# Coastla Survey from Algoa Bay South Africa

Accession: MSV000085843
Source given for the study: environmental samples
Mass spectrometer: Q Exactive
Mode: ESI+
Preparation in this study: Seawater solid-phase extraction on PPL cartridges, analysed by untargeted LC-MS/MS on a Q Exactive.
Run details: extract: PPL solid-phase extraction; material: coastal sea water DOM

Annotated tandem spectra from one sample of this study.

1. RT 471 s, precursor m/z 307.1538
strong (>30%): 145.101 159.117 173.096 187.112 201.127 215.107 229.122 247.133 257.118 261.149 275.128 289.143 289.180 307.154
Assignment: Ion formula C17H23O5+; adduct and structure open. (p = 1.00).
Peak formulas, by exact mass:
187.112 = C13H15O+ (C4H8O4 lost)
201.127 = C14H17O+ (C3H6O4 lost)
215.107 = C14H15O2+ (C3H8O3 lost)
229.122 = C15H17O2+ (C2H6O3 lost)
247.133 = C15H19O3+ (C2H4O2 lost)
257.118 = C16H17O3+ (CH6O2 lost)
261.149 = C16H21O3+ (CH2O2 lost)
275.128 = C16H19O4+ (CH4O lost)
289.143 = C17H21O4+ (H2O lost)
307.154 = precursor

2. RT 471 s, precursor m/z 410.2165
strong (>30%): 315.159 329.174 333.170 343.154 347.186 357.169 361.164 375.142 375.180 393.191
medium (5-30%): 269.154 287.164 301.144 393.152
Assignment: C21H32NO7+; most likely C21H28O7 as [M+NH4]+. No structure assigned. (p = 0.95).
Peak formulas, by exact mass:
269.154 = C18H21O2+ (C3H11NO5 lost)
287.164 = C18H23O3+ (C3H9NO4 lost)
301.144 = C18H21O4+ (C3H11NO3 lost)
315.159 = C19H23O4+ (C2H9NO3 lost)
329.174 = C20H25O4+ (CH7NO3 lost)
333.170 = C19H25O5+ (C2H7NO2 lost)
343.154 = C20H23O5+ (CH9NO2 lost)
347.186 = C20H27O5+ (CH5NO2 lost)
357.169 = C21H25O5+ (2 H2O + NH3 lost)
361.164 = C20H25O6+ (CH7NO lost)
375.180 = C21H27O6+ (H2O + NH3 lost)
393.191 = C21H29O7+ (NH3 lost)

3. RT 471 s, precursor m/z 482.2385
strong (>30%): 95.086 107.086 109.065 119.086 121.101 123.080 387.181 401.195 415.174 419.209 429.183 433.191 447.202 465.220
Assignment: C24H36NO9+; most likely C24H32O9 as [M+NH4]+. No structure assigned. (p = 0.97).
Peak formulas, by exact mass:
95.086 = C7H11+
107.086 = C8H11+
109.065 = C7H9O+
119.086 = C9H11+
387.181 = C22H27O6+ (C2H9NO3 lost)
401.195 = C23H29O6+ (CH7NO3 lost)
447.202 = C24H31O8+ (H2O + NH3 lost)

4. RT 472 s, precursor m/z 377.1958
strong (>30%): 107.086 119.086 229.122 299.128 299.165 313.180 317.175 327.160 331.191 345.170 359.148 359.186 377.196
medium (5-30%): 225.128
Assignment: Ion formula C21H29O6+; adduct and structure open. (p = 1.00).
Peak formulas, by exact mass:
107.086 = C8H11+
119.086 = C9H11+
225.128 = C16H17O+ (C5H12O5 lost)
229.122 = C15H17O2+ (C6H12O4 lost)
299.128 = C18H19O4+ (C3H10O2 lost)
299.165 = C19H23O3+ (C2H6O3 lost)
313.180 = C20H25O3+ (CH2O2 + H2O lost)
317.175 = C19H25O4+ (C2H4O2 lost)
327.160 = C20H23O4+ (CH6O2 lost)
331.191 = C20H27O4+ (CH2O2 lost)
345.170 = C20H25O5+ (CH4O lost)
359.186 = C21H27O5+ (H2O lost)
377.196 = precursor

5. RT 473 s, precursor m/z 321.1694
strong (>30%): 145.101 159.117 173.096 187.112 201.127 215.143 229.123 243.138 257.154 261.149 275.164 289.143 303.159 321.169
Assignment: C18H25O5+; most likely C18H24O5 as [M+H]+. No structure assigned. (p = 0.87).
Peak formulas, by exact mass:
187.112 = C13H15O+ (C5H10O4 lost)
201.127 = C14H17O+ (C4H8O4 lost)
215.143 = C15H19O+ (C3H6O4 lost)
229.123 = C15H17O2+ (C3H8O3 lost)
243.138 = C16H19O2+ (C2H6O3 lost)
257.154 = C17H21O2+ (CH2O2 + H2O lost)
261.149 = C16H21O3+ (C2H4O2 lost)
275.164 = C17H23O3+ (CH2O2 lost)
289.143 = C17H21O4+ (CH4O lost)
303.159 = C18H23O4+ (H2O lost)
321.169 = precursor

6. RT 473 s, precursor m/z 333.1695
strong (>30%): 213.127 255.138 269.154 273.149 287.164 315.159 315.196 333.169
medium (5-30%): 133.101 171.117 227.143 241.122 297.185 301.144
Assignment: Ion formula C19H25O5+; adduct and structure open. (p = 1.00).
Peak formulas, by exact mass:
171.117 = C13H15+ (C6H10O5 lost)
213.127 = C15H17O+ (C4H8O4 lost)
227.143 = C16H19O+ (C3H6O4 lost)
241.122 = C16H17O2+ (C3H8O3 lost)
255.138 = C17H19O2+ (C2H6O3 lost)
269.154 = C18H21O2+ (CH2O2 + H2O lost)
273.149 = C17H21O3+ (C2H4O2 lost)
287.164 = C18H23O3+ (CH2O2 lost)
301.144 = C18H21O4+ (CH4O lost)
315.159 = C19H23O4+ (H2O lost)
333.169 = precursor

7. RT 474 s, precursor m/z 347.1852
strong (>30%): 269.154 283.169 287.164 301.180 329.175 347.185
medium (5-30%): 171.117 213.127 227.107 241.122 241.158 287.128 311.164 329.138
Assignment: Ion formula C20H27O5+; adduct and structure open. (p = 1.00).
Peak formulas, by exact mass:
171.117 = C13H15+ (C7H12O5 lost)
213.127 = C15H17O+ (C5H10O4 lost)
227.107 = C15H15O2+ (C5H12O3 lost)
241.122 = C16H17O2+ (C4H10O3 lost)
241.158 = C17H21O+ (C3H6O4 lost)
269.154 = C18H21O2+ (C2H6O3 lost)
283.169 = C19H23O2+ (CH2O2 + H2O lost)
287.128 = C17H19O4+ (C3H8O lost)
287.164 = C18H23O3+ (C2H4O2 lost)
301.180 = C19H25O3+ (CH2O2 lost)
311.164 = C20H23O3+ (2 H2O lost)
329.175 = C20H25O4+ (H2O lost)
347.185 = precursor

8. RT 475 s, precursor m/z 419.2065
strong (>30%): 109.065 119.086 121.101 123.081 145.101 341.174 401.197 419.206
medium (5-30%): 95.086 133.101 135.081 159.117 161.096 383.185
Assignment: Ion formula C23H31O7+; adduct and structure open. Class: Prenol lipids. (p = 1.00).
Peak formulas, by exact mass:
95.086 = C7H11+
109.065 = C7H9O+
119.086 = C9H11+
341.174 = C21H25O4+ (C2H6O3 lost)
383.185 = C23H27O5+ (2 H2O lost)
401.197 = C23H29O6+ (H2O lost)
419.206 = precursor

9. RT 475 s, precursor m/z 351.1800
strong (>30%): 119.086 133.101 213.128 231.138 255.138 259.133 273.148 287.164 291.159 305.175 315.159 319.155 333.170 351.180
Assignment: C19H27O6+; most likely C19H26O6 as [M+H]+. No structure assigned. (p = 0.71).
Peak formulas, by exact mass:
119.086 = C9H11+
213.128 = C15H17O+ (C4H10O5 lost)
231.138 = C15H19O2+ (C4H8O4 lost)
255.138 = C17H19O2+ (C2H8O4 lost)
259.133 = C16H19O3+ (C3H8O3 lost)
273.148 = C17H21O3+ (C2H6O3 lost)
287.164 = C18H23O3+ (CH2O2 + H2O lost)
291.159 = C17H23O4+ (C2H4O2 lost)
305.175 = C18H25O4+ (CH2O2 lost)
315.159 = C19H23O4+ (2 H2O lost)
319.155 = C18H23O5+ (CH4O lost)
333.170 = C19H25O5+ (H2O lost)
351.180 = precursor
Candidates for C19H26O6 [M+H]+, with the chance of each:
Paecilomycine A, C=C1CC2OC(=O)C(C)C2C(C)(CC(=O)O)C1CCC(C)=CC(=O)O 0.30
none of these 0.70

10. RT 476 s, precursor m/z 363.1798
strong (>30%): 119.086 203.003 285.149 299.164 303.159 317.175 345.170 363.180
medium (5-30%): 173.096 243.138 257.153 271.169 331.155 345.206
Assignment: Ion formula C20H27O6+; adduct and structure open. (p = 1.00).
Peak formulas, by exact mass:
119.086 = C9H11+
243.138 = C16H19O2+ (C4H8O4 lost)
257.153 = C17H21O2+ (C3H6O4 lost)
271.169 = C18H23O2+ (C2H4O4 lost)
285.149 = C18H21O3+ (C2H6O3 lost)
299.164 = C19H23O3+ (CH2O2 + H2O lost)
303.159 = C18H23O4+ (C2H4O2 lost)
317.175 = C19H25O4+ (CH2O2 lost)
331.155 = C19H23O5+ (CH4O lost)
345.170 = C20H25O5+ (H2O lost)
363.180 = precursor

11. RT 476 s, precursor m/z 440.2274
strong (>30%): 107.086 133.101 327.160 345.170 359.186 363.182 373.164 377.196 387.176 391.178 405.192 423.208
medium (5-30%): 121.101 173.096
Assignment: Ion formula C22H34NO8+; adduct and structure open. (p = 1.00).
Peak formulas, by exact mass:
107.086 = C8H11+
327.160 = C20H23O4+ (C2H11NO4 lost)
345.170 = C20H25O5+ (C2H9NO3 lost)
359.186 = C21H27O5+ (CH7NO3 lost)
363.182 = C20H27O6+ (C2H7NO2 lost)
373.164 = C21H25O6+ (CH9NO2 lost)
377.196 = C21H29O6+ (CH5NO2 lost)
405.192 = C22H29O7+ (H2O + NH3 lost)

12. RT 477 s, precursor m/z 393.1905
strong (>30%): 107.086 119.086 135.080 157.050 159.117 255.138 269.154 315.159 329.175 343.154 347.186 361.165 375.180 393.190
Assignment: Ion formula C21H29O7+; adduct and structure open. (p = 1.00).
Peak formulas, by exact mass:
107.086 = C8H11+
119.086 = C9H11+
157.050 = C7H9O4+
255.138 = C17H19O2+ (C4H10O5 lost)
269.154 = C18H21O2+ (C3H8O5 lost)
315.159 = C19H23O4+ (C2H6O3 lost)
329.175 = C20H25O4+ (CH2O2 + H2O lost)
343.154 = C20H23O5+ (CH6O2 lost)
347.186 = C20H27O5+ (CH2O2 lost)
361.165 = C20H25O6+ (CH4O lost)
375.180 = C21H27O6+ (H2O lost)
393.190 = precursor
